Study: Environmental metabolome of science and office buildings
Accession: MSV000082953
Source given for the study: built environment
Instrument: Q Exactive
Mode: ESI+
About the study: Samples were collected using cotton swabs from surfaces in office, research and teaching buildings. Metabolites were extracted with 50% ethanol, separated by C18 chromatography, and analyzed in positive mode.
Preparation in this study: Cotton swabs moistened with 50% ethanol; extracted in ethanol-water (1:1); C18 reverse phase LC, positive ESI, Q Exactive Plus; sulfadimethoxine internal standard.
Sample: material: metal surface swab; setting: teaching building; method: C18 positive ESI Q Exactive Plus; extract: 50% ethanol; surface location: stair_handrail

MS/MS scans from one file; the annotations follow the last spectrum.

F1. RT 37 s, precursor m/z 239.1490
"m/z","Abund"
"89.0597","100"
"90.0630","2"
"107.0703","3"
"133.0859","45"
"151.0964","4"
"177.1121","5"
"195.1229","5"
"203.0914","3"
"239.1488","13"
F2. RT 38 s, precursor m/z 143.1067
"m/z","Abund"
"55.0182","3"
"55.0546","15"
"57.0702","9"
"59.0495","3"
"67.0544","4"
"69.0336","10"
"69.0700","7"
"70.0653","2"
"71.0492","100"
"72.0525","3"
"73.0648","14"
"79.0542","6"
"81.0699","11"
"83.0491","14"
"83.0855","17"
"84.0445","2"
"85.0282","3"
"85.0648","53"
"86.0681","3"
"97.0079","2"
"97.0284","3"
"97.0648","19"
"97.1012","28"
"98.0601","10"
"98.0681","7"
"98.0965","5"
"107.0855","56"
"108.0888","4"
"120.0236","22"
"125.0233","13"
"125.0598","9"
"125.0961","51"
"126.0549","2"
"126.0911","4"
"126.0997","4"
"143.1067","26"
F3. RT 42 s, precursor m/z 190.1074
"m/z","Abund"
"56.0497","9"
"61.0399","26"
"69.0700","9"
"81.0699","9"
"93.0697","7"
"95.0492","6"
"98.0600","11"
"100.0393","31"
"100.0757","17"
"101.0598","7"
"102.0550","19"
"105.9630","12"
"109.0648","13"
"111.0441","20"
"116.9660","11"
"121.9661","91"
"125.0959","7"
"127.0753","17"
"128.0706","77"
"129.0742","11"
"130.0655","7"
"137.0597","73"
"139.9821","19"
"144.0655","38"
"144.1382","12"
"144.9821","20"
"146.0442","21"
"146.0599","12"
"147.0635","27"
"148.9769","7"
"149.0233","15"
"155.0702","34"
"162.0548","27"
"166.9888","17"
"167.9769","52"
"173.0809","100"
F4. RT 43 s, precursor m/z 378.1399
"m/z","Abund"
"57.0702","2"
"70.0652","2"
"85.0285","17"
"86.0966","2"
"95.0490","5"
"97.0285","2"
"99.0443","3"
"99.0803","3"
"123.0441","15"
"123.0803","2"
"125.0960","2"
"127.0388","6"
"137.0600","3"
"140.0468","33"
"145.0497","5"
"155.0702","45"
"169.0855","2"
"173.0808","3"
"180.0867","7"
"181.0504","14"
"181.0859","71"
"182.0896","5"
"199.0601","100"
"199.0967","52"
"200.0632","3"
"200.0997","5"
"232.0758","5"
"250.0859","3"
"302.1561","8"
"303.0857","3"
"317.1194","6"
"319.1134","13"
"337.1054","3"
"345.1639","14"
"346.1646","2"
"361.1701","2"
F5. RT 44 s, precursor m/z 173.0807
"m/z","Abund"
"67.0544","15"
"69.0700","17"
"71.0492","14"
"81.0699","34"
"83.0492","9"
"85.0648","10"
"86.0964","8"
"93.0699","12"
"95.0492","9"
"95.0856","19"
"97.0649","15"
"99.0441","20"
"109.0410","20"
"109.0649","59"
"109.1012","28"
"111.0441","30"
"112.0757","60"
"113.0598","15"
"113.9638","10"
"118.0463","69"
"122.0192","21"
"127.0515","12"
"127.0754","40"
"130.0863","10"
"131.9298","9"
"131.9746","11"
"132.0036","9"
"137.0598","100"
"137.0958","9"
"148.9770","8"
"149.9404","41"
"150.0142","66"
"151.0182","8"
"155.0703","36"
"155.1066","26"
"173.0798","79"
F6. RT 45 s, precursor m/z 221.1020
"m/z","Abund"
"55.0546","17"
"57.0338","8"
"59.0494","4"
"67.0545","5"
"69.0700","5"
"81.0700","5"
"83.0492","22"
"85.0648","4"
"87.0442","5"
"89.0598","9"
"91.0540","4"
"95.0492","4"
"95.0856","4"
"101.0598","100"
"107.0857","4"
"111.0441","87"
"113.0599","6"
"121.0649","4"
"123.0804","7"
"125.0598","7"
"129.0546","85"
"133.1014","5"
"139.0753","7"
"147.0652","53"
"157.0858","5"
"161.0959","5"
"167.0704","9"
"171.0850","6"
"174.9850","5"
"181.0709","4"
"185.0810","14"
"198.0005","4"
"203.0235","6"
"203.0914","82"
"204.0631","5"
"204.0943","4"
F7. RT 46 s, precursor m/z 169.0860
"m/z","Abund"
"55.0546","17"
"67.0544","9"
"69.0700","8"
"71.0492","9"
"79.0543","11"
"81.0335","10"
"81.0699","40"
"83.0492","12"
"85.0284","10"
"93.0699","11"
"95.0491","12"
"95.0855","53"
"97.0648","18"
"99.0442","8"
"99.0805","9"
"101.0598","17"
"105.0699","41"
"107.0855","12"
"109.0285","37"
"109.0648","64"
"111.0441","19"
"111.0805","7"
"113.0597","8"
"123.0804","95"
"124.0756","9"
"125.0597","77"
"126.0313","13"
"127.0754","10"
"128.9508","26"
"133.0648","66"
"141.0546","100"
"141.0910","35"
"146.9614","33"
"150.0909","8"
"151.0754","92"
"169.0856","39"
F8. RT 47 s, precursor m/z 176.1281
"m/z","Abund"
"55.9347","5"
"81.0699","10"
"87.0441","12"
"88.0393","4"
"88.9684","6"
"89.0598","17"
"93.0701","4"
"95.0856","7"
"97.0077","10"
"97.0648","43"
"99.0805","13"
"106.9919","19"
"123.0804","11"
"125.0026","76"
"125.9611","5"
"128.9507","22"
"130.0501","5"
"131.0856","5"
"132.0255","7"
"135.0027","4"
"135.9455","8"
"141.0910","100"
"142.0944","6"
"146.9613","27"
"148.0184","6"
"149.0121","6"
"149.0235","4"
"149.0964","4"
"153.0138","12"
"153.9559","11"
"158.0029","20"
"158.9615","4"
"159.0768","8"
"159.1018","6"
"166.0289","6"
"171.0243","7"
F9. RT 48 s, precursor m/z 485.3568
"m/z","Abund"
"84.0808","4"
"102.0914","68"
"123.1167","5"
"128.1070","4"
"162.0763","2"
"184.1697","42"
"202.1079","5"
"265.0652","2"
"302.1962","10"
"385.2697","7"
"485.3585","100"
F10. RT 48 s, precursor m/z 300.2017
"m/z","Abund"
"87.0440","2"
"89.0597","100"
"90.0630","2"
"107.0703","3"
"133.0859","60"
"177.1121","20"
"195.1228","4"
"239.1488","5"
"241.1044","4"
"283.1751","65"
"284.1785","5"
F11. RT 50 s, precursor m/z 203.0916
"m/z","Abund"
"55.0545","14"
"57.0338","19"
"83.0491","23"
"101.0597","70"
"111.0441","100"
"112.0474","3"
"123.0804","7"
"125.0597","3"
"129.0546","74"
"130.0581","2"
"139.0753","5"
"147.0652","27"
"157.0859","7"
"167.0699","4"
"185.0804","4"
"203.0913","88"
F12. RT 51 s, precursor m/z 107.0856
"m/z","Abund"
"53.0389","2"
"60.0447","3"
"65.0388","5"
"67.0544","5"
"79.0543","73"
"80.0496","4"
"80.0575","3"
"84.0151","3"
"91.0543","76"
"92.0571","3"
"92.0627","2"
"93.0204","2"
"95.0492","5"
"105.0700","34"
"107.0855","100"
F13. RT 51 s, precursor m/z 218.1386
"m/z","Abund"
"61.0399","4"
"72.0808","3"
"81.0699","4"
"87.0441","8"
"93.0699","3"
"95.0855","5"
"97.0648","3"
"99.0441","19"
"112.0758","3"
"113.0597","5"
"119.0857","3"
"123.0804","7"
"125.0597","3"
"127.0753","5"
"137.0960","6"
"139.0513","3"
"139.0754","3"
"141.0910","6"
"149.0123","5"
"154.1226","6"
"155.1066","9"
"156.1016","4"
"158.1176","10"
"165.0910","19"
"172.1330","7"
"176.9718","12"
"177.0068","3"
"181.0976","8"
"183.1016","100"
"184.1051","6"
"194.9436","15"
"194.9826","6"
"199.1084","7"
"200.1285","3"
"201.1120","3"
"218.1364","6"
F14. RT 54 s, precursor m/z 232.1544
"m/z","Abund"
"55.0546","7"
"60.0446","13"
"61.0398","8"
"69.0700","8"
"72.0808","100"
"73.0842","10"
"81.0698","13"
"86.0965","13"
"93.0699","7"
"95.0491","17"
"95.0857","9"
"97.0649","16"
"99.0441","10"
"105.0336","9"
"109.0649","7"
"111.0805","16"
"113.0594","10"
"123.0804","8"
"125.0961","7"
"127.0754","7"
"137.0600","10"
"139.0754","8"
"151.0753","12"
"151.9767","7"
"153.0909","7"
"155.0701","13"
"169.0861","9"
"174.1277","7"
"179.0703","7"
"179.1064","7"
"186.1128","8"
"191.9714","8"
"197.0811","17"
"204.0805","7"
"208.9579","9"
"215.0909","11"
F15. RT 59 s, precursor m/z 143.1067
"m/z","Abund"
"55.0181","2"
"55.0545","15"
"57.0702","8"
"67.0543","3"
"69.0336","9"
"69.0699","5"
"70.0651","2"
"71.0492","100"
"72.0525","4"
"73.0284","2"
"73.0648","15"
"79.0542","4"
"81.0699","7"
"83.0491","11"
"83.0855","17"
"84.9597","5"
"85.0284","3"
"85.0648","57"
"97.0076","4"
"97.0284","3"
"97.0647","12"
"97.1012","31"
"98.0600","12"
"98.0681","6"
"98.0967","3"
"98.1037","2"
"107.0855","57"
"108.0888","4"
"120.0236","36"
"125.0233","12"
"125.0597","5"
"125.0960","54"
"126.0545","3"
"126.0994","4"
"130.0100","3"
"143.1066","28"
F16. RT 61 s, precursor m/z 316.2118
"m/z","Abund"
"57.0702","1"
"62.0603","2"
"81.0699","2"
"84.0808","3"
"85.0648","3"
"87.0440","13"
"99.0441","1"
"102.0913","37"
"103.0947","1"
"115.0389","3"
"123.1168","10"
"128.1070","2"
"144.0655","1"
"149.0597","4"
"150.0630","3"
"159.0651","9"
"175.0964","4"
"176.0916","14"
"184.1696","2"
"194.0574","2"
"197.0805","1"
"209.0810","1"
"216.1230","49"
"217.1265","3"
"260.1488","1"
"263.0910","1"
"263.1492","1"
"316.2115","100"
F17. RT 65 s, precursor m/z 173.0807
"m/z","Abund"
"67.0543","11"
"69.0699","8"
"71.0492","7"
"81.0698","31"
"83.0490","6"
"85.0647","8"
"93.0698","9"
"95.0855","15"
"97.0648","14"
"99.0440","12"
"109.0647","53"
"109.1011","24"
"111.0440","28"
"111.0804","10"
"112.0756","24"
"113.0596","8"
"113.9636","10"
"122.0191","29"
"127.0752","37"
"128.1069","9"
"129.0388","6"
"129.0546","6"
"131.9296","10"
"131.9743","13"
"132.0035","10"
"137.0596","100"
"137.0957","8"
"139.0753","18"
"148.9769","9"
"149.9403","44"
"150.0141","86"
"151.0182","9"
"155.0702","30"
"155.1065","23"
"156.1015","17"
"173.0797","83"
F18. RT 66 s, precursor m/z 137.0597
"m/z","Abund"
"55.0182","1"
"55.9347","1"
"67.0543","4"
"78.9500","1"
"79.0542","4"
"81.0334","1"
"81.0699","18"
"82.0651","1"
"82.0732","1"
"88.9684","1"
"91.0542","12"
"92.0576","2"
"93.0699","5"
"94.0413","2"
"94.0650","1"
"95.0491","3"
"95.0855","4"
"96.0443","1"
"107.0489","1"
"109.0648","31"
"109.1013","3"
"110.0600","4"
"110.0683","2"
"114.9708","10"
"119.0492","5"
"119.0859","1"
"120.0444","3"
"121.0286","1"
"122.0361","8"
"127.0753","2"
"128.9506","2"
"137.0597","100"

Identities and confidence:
F1 (239.1490): The ion is C10H23O6+. Likely class: Organooxygen compounds. May be an in-source fragment. Estimated probability 1.00.
Fragment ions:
89.0597 = C4H9O2+ (C6H14O4 lost)
133.0859 = C6H13O3+ (C4H10O3 lost)
151.0964 = C6H15O4+ (C4H8O2 lost)
177.1121 = C8H17O4+ (C2H6O2 lost)
195.1229 = C8H19O5+ (C2H4O lost)
239.1488 = C10H23O6+ precursor
F2 (143.1067): The ion is C8H15O2+. Estimated probability 1.00.
Fragment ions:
55.0546 = C4H7+ (C4H8O2 lost)
57.0702 = C4H9+ (C4H6O2 lost)
67.0544 = C5H7+ (C3H8O2 lost)
69.0336 = C4H5O+ (C4H10O lost)
69.0700 = C5H9+ (C3H6O2 lost)
71.0492 = C4H7O+ (C4H8O lost)
73.0648 = C4H9O+ (C4H6O lost)
79.0542 = C6H7+ (C2H8O2 lost)
81.0699 = C6H9+ (C2H6O2 lost)
83.0491 = C5H7O+ (C3H8O lost)
83.0855 = C6H11+ (C2H4O2 lost)
85.0648 = C5H9O+ (C3H6O lost)
97.0648 = C6H9O+ (C2H6O lost)
97.1012 = C7H13+ (CH2O2 lost)
107.0855 = C8H11+ (2 H2O lost)
125.0961 = C8H13O+ (H2O lost)
143.1067 = C8H15O2+ precursor
F3 (190.1074): The ion is C8H16NO4+.
Fragment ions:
69.0700 = C5H9+ (C3H7NO4 lost)
81.0699 = C6H9+ (C2H7NO4 lost)
93.0697 = C7H9+ (CH7NO4 lost)
95.0492 = C6H7O+ (C2H9NO3 lost)
101.0598 = C5H9O2+ (C3H7NO2 lost)
109.0648 = C7H9O+ (CH7NO3 lost)
111.0441 = C6H7O2+ (C2H9NO2 lost)
127.0753 = C7H11O2+ (CH5NO2 lost)
137.0597 = C8H9O2+ (2 H2O + NH3 lost)
155.0702 = C8H11O3+ (H2O + NH3 lost)
173.0809 = C8H13O4+ (NH3 lost)
F4 (378.1399): [M+NH4]+ of C15H20O10: Glucosyringic acid, COc1cc(C(=O)O)cc(OC)c1OC1OC(CO)C(O)C(O)C1O, or an isomer much like it. Likely class: Tannins. Estimated probability 0.92.
Possible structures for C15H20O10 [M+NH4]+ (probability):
Glucosyringic acid, COc1cc(C(=O)O)cc(OC)c1OC1OC(CO)C(O)C(O)C1O, p=34%
Benzoic acid + 1O, 2MeO, O-Hex, COc1cc(C(=O)OC2OC(CO)C(O)C(O)C2O)cc(OC)c1O, p=18%
something else, p=48%
Fragment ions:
85.0285 = C4H5O2+
95.0490 = C6H7O+
123.0441 = C7H7O2+
127.0388 = C6H7O3+
140.0468 = C7H8O3+•
145.0497 = C6H9O4+
155.0702 = C8H11O3+
180.0867 = C6H14NO5+ (C9H10O5 lost)
181.0504 = C9H9O4+ (C6H15NO6 lost)
181.0859 = C10H13O3+ (C5H11NO7 lost)
199.0601 = C9H11O5+ (C6H13NO5 lost)
199.0967 = C10H15O4+ (C5H9NO6 lost)
F5 (173.0807): The ion is C8H13O4+. May be an in-source fragment.
Fragment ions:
67.0544 = C5H7+ (C3H6O4 lost)
69.0700 = C5H9+ (C3H4O4 lost)
71.0492 = C4H7O+ (C4H6O3 lost)
81.0699 = C6H9+ (C2H4O4 lost)
83.0492 = C5H7O+ (C3H6O3 lost)
85.0648 = C5H9O+ (C3H4O3 lost)
93.0699 = C7H9+ (CH4O4 lost)
95.0492 = C6H7O+ (C2H6O3 lost)
95.0856 = C7H11+ (CH2O4 lost)
97.0649 = C6H9O+ (C2H4O3 lost)
99.0441 = C5H7O2+ (C3H6O2 lost)
109.0649 = C7H9O+ (CH2O2 + H2O lost)
111.0441 = C6H7O2+ (C2H6O2 lost)
113.0598 = C6H9O2+ (C2H4O2 lost)
127.0754 = C7H11O2+ (CH2O2 lost)
137.0598 = C8H9O2+ (2 H2O lost)
155.0703 = C8H11O3+ (H2O lost)
173.0798 = C8H13O4+ precursor
F6 (221.1020): The ion is C9H17O6+. Estimated probability 1.00.
Fragment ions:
55.0546 = C4H7+ (C5H10O6 lost)
57.0338 = C3H5O+ (C6H12O5 lost)
59.0494 = C3H7O+ (C6H10O5 lost)
67.0545 = C5H7+ (C4H10O6 lost)
69.0700 = C5H9+ (C4H8O6 lost)
81.0700 = C6H9+ (C3H8O6 lost)
83.0492 = C5H7O+ (C4H10O5 lost)
85.0648 = C5H9O+ (C4H8O5 lost)
87.0442 = C4H7O2+ (C5H10O4 lost)
89.0598 = C4H9O2+ (C5H8O4 lost)
91.0540 = C7H7+ (C2H10O6 lost)
95.0492 = C6H7O+ (C3H10O5 lost)
95.0856 = C7H11+ (C2H6O6 lost)
101.0598 = C5H9O2+ (C4H8O4 lost)
107.0857 = C8H11+ (CH6O6 lost)
111.0441 = C6H7O2+ (C3H10O4 lost)
113.0599 = C6H9O2+ (C3H8O4 lost)
121.0649 = C8H9O+ (CH8O5 lost)
123.0804 = C8H11O+ (CH6O5 lost)
125.0598 = C7H9O2+ (C2H8O4 lost)
129.0546 = C6H9O3+ (C3H8O3 lost)
139.0753 = C8H11O2+ (CH6O4 lost)
147.0652 = C6H11O4+ (C3H6O2 lost)
157.0858 = C8H13O3+ (CH2O2 + H2O lost)
167.0704 = C9H11O3+ (3 H2O lost)
181.0709 = C6H13O6+ (C3H4 lost)
185.0810 = C9H13O4+ (2 H2O lost)
203.0914 = C9H15O5+ (H2O lost)
F7 (169.0860): The ion is C9H13O3+. Estimated probability 0.99.
Fragment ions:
55.0546 = C4H7+ (C5H6O3 lost)
67.0544 = C5H7+ (C4H6O3 lost)
69.0700 = C5H9+ (C4H4O3 lost)
71.0492 = C4H7O+ (C5H6O2 lost)
79.0543 = C6H7+ (C3H6O3 lost)
81.0335 = C5H5O+ (C4H8O2 lost)
81.0699 = C6H9+ (C3H4O3 lost)
83.0492 = C5H7O+ (C4H6O2 lost)
85.0284 = C4H5O2+ (C5H8O lost)
93.0699 = C7H9+ (C2H4O3 lost)
95.0491 = C6H7O+ (C3H6O2 lost)
95.0855 = C7H11+ (C2H2O3 lost)
97.0648 = C6H9O+ (C3H4O2 lost)
99.0442 = C5H7O2+ (C4H6O lost)
99.0805 = C6H11O+ (C3H2O2 lost)
101.0598 = C5H9O2+ (C4H4O lost)
105.0699 = C8H9+ (CH2O2 + H2O lost)
107.0855 = C8H11+ (CH2O3 lost)
109.0285 = C6H5O2+ (C3H8O lost)
109.0648 = C7H9O+ (C2H4O2 lost)
111.0441 = C6H7O2+ (C3H6O lost)
111.0805 = C7H11O+ (C2H2O2 lost)
113.0597 = C6H9O2+ (C3H4O lost)
123.0804 = C8H11O+ (CH2O2 lost)
125.0597 = C7H9O2+ (C2H4O lost)
126.0313 = C6H6O3+•
127.0754 = C7H11O2+ (C2H2O lost)
133.0648 = C9H9O+ (2 H2O lost)
141.0546 = C7H9O3+ (C2H4 lost)
141.0910 = C8H13O2+ (CO lost)
151.0754 = C9H11O2+ (H2O lost)
169.0856 = C9H13O3+ precursor
F8 (176.1281): Likely formula C8H14O3 ([M+NH4]+, ion C8H18NO3+). Estimated probability 0.94.
Fragment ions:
81.0699 = C6H9+ (C2H9NO3 lost)
87.0441 = C4H7O2+ (C4H11NO lost)
89.0598 = C4H9O2+ (C4H9NO lost)
93.0701 = C7H9+ (CH9NO3 lost)
95.0856 = C7H11+ (CH7NO3 lost)
97.0648 = C6H9O+ (C2H9NO2 lost)
99.0805 = C6H11O+ (C2H7NO2 lost)
123.0804 = C8H11O+ (2 H2O + NH3 lost)
141.0910 = C8H13O2+ (H2O + NH3 lost)
159.1018 = C8H15O3+ (NH3 lost)
F9 (485.3568): Likely formula C26H48N2O6 ([M+H]+, ion C26H49N2O6+). Likely class: Piperidines. Estimated probability 0.98.
Possible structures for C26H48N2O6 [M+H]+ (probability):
CC1(C)CC(OC(=O)CCC(=O)OC2CC(C)(C)N(CCO)C(C)(C)C2)CC(C)(C)N1CCO, p=49%
CCON1C(C)(C)CC(OC(=O)CCC(=O)OC2CC(C)(C)N(OCC)C(C)(C)C2)CC1(C)C, p=5%
something else, p=46%
Fragment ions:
84.0808 = C5H10N+
102.0914 = C5H12NO+
123.1167 = C9H15+
128.1070 = C7H14NO+
184.1697 = C11H22NO+
202.1079 = C9H16NO4+
302.1962 = C15H28NO5+ (C11H21NO lost)
385.2697 = C20H37N2O5+ (C6H12O lost)
485.3585 = C26H49N2O6+ precursor
F10 (300.2017): [M+NH4]+ of C12H26O7: Hexaethylene glycol, OCCOCCOCCOCCOCCOCCO. Likely class: Organooxygen compounds.
Possible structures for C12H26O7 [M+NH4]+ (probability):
Hexaethylene glycol, OCCOCCOCCOCCOCCOCCO, p=94%
something else, p=6%
Fragment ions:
89.0597 = C4H9O2+ (*CCOCCO)
133.0859 = C6H13O3+ (*CCOCCOCCO)
239.1488 = C10H23O6+ (*OCCOCCOCCOCCOCCO)
283.1751 = C12H27O7+ (NH3 lost)
F11 (203.0916): Likely formula C9H14O5 ([M+H]+, ion C9H15O5+).
Possible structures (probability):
6-(2,3-dihydroxypropoxy)-6-oxohexanoic acid, O=C(O)CCCCC(=O)OCC(O)CO as [M+H-H2O]+, p=9%
6-(oxiran-2-ylmethoxy)-6-oxohexanoic acid, O=C(O)CCCCC(=O)OCC1CO1 as [M+H]+, p=3%
O=C1CCCCC(=O)OCC(O)CO1 as [M+H]+ (in silico), p=3%
something else, p=85%
Fragment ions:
55.0545 = C4H7+ (C5H8O5 lost)
57.0338 = C3H5O+ (C6H10O4 lost)
83.0491 = C5H7O+ (C4H8O4 lost)
101.0597 = C5H9O2+ (C4H6O3 lost)
111.0441 = C6H7O2+ (C3H8O3 lost)
123.0804 = C8H11O+ (CH4O4 lost)
129.0546 = C6H9O3+ (C3H6O2 lost)
139.0753 = C8H11O2+ (CH2O2 + H2O lost)
147.0652 = C6H11O4+ (C3H4O lost)
157.0859 = C8H13O3+ (CH2O2 lost)
167.0699 = C9H11O3+ (2 H2O lost)
185.0804 = C9H13O4+ (H2O lost)
203.0913 = C9H15O5+ precursor
F12 (107.0856): The ion is C8H11+. May be an in-source fragment. Estimated probability 1.00.
Fragment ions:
65.0388 = C5H5+ (C3H6 lost)
67.0544 = C5H7+ (C3H4 lost)
79.0543 = C6H7+ (C2H4 lost)
91.0543 = C7H7+ (CH4 lost)
107.0855 = C8H11+ precursor
F13 (218.1386): The ion is C10H20NO4+. Estimated probability 1.00.
Fragment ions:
87.0441 = C4H7O2+ (C6H13NO2 lost)
95.0855 = C7H11+ (C3H9NO4 lost)
99.0441 = C5H7O2+ (C5H13NO2 lost)
113.0597 = C6H9O2+ (C4H11NO2 lost)
123.0804 = C8H11O+ (C2H9NO3 lost)
127.0753 = C7H11O2+ (C3H9NO2 lost)
137.0960 = C9H13O+ (CH7NO3 lost)
141.0910 = C8H13O2+ (C2H7NO2 lost)
154.1226 = C9H16NO+ (CH2O2 + H2O lost)
155.1066 = C9H15O2+ (CH5NO2 lost)
156.1016 = C8H14NO2+ (C2H6O2 lost)
158.1176 = C8H16NO2+ (C2H4O2 lost)
165.0910 = C10H13O2+ (2 H2O + NH3 lost)
172.1330 = C9H18NO2+ (CH2O2 lost)
183.1016 = C10H15O3+ (H2O + NH3 lost)
218.1364 = C10H20NO4+ precursor
F14 (232.1544): The ion is C11H22NO4+. Estimated probability 0.90.
Fragment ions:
55.0546 = C4H7+ (C7H15NO4 lost)
69.0700 = C5H9+ (C6H13NO4 lost)
81.0698 = C6H9+ (C5H13NO4 lost)
93.0699 = C7H9+ (C4H13NO4 lost)
95.0491 = C6H7O+ (C5H15NO3 lost)
95.0857 = C7H11+ (C4H11NO4 lost)
97.0649 = C6H9O+ (C5H13NO3 lost)
99.0441 = C5H7O2+ (C6H15NO2 lost)
105.0336 = C7H5O+ (C4H17NO3 lost)
109.0649 = C7H9O+ (C4H13NO3 lost)
111.0805 = C7H11O+ (C4H11NO3 lost)
113.0594 = C6H9O2+ (C5H13NO2 lost)
123.0804 = C8H11O+ (C3H11NO3 lost)
125.0961 = C8H13O+ (C3H9NO3 lost)
127.0754 = C7H11O2+ (C4H11NO2 lost)
137.0600 = C8H9O2+ (C3H13NO2 lost)
139.0754 = C8H11O2+ (C3H11NO2 lost)
151.0753 = C9H11O2+ (C2H11NO2 lost)
153.0909 = C9H13O2+ (C2H9NO2 lost)
155.0701 = C8H11O3+ (C3H11NO lost)
169.0861 = C9H13O3+ (C2H9NO lost)
179.1064 = C11H15O2+ (2 H2O + NH3 lost)
186.1128 = C9H16NO3+ (C2H6O lost)
F15 (143.1067): The ion is C8H15O2+.
Fragment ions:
55.0545 = C4H7+ (C4H8O2 lost)
57.0702 = C4H9+ (C4H6O2 lost)
69.0336 = C4H5O+ (C4H10O lost)
69.0699 = C5H9+ (C3H6O2 lost)
71.0492 = C4H7O+ (C4H8O lost)
73.0648 = C4H9O+ (C4H6O lost)
79.0542 = C6H7+ (C2H8O2 lost)
81.0699 = C6H9+ (C2H6O2 lost)
83.0491 = C5H7O+ (C3H8O lost)
83.0855 = C6H11+ (C2H4O2 lost)
85.0648 = C5H9O+ (C3H6O lost)
97.0647 = C6H9O+ (C2H6O lost)
97.1012 = C7H13+ (CH2O2 lost)
107.0855 = C8H11+ (2 H2O lost)
125.0960 = C8H13O+ (H2O lost)
143.1066 = C8H15O2+ precursor
F16 (316.2118): Likely formula C16H29NO5 ([M+H]+, ion C16H30NO5+). Estimated probability 0.98.
Possible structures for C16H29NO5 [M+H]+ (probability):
COC(=O)CCC(=O)OCCN1C(C)(C)CC(O)CC1(C)C, p=49%
C=C(CC(=O)OC)OOCCN1C(C)(C)CC(O)CC1(C)C, p=6%
COC(=O)CCC(=O)OCCN1C(C)(C)CCC(O)C1(C)C, p=3%
something else, p=42%
Fragment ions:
62.0603 = C2H8NO+
81.0699 = C6H9+
84.0808 = C5H10N+
85.0648 = C5H9O+
87.0440 = C4H7O2+
102.0913 = C5H12NO+
115.0389 = C5H7O3+
123.1168 = C9H15+ (C7H15NO5 lost)
149.0597 = C9H9O2+ (C7H21NO3 lost)
159.0651 = C7H11O4+ (C9H19NO lost)
175.0964 = C8H15O4+ (C8H15NO lost)
176.0916 = C7H14NO4+ (C9H16O lost)
216.1230 = C10H18NO4+ (C6H12O lost)
316.2115 = C16H30NO5+ precursor
F17 (173.0807): The ion is C8H13O4+. Estimated probability 0.99.
Fragment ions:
67.0543 = C5H7+ (C3H6O4 lost)
69.0699 = C5H9+ (C3H4O4 lost)
71.0492 = C4H7O+ (C4H6O3 lost)
81.0698 = C6H9+ (C2H4O4 lost)
83.0490 = C5H7O+ (C3H6O3 lost)
85.0647 = C5H9O+ (C3H4O3 lost)
93.0698 = C7H9+ (CH4O4 lost)
95.0855 = C7H11+ (CH2O4 lost)
97.0648 = C6H9O+ (C2H4O3 lost)
99.0440 = C5H7O2+ (C3H6O2 lost)
109.0647 = C7H9O+ (CH2O2 + H2O lost)
111.0440 = C6H7O2+ (C2H6O2 lost)
111.0804 = C7H11O+ (CH2O3 lost)
113.0596 = C6H9O2+ (C2H4O2 lost)
127.0752 = C7H11O2+ (CH2O2 lost)
129.0546 = C6H9O3+ (C2H4O lost)
137.0596 = C8H9O2+ (2 H2O lost)
155.0702 = C8H11O3+ (H2O lost)
173.0797 = C8H13O4+ precursor
F18 (137.0597): Tentative composition C8H9O2+. Estimated probability 0.89.
Fragment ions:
67.0543 = C5H7+ (C3H2O2 lost)
79.0542 = C6H7+ (C2H2O2 lost)
81.0334 = C5H5O+ (C3H4O lost)
81.0699 = C6H9+ (C2O2 lost)
91.0542 = C7H7+ (CH2O2 lost)
93.0699 = C7H9+ (CO2 lost)
95.0491 = C6H7O+ (C2H2O lost)
109.0648 = C7H9O+ (CO lost)
119.0492 = C8H7O+ (H2O lost)
122.0361 = C7H6O2+•
137.0597 = C8H9O2+ precursor
